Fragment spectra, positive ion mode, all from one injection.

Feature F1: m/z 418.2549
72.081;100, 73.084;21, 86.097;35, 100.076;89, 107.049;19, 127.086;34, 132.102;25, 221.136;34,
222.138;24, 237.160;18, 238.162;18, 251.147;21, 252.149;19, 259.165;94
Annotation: Ion formula C22H37NNaO5+; adduct and structure open. This ion alone may not settle the call. (p = 0.90). tR 199 s.
Annotated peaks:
  m/z 72.081 C4H10N+
  m/z 86.097 C5H12N+
  m/z 100.076 C5H10NO+
  m/z 107.049 C7H7O+
  m/z 132.102 C6H14NO2+

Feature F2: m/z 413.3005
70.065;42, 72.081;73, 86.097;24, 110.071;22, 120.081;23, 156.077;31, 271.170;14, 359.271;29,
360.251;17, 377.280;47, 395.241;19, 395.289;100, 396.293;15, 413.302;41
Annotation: Likely formula C22H40N2O5 ([M+H]+, ion C22H41N2O5+). (p = 0.89). tR 197 s.
Annotated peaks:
  m/z 70.065 C4H8N+
  m/z 72.081 C4H10N+
  m/z 86.097 C5H12N+
  m/z 120.081 C8H10N+
  m/z 359.271 C22H35N2O2+
  m/z 377.280 C22H37N2O3+
  m/z 395.289 C22H39N2O4+
  m/z 413.302 C22H41N2O5+ (precursor)

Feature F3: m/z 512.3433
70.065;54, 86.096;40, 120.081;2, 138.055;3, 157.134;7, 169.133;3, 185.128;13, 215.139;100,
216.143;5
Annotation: Ion formula C25H46N5O6+; adduct and structure open. Likely class: Polypeptides. (p = 0.99). tR 197 s.
Annotated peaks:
  m/z 70.065 C4H8N+
  m/z 86.096 C5H12N+
  m/z 157.134 C8H17N2O+
  m/z 185.128 C9H17N2O2+
  m/z 215.139 C10H19N2O3+

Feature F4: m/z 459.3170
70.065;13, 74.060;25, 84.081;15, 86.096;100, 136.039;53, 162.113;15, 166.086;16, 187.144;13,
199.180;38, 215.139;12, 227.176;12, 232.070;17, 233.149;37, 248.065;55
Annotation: Likely formula C22H42N4O6 ([M+H]+, ion C22H43N4O6+). (p = 0.97). tR 197 s.
Annotated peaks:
  m/z 70.065 C4H8N+
  m/z 74.060 C3H8NO+
  m/z 84.081 C5H10N+
  m/z 86.096 C5H12N+
  m/z 136.039 C7H6NO2+
  m/z 162.113 C7H16NO3+
  m/z 166.086 C9H12NO2+
  m/z 187.144 C9H19N2O2+
  m/z 199.180 C11H23N2O+
  m/z 215.139 C10H19N2O3+
  m/z 227.176 C12H23N2O2+
  m/z 233.149 C10H21N2O4+

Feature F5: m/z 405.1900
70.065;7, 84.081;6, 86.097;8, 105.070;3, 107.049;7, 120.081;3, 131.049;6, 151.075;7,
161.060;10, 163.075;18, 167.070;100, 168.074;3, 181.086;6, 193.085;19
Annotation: Ion formula C22H29O7+; adduct and structure open. (p = 1.00). tR 197 s.
Annotated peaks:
  m/z 107.049 C7H7O+
  m/z 131.049 C9H7O+
  m/z 151.075 C9H11O2+
  m/z 161.060 C10H9O2+
  m/z 163.075 C10H11O2+
  m/z 167.070 C9H11O3+
  m/z 181.086 C10H13O3+
  m/z 193.085 C11H13O3+

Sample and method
Source: Homo sapiens
Mass spectrometer: Q Exactive
Study design: A practice dataset for characterizing human fecal extracts. Feces were resuspended in different solvents (acetonitrile or methanol) at two concentrations (5 and 50), with solvent controls, blank injections, washes and a standard mix.
Preparation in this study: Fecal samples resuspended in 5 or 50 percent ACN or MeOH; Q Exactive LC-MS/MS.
Material: feces
Extract: 50% methanol
Data set: Fecal characterization test dataset
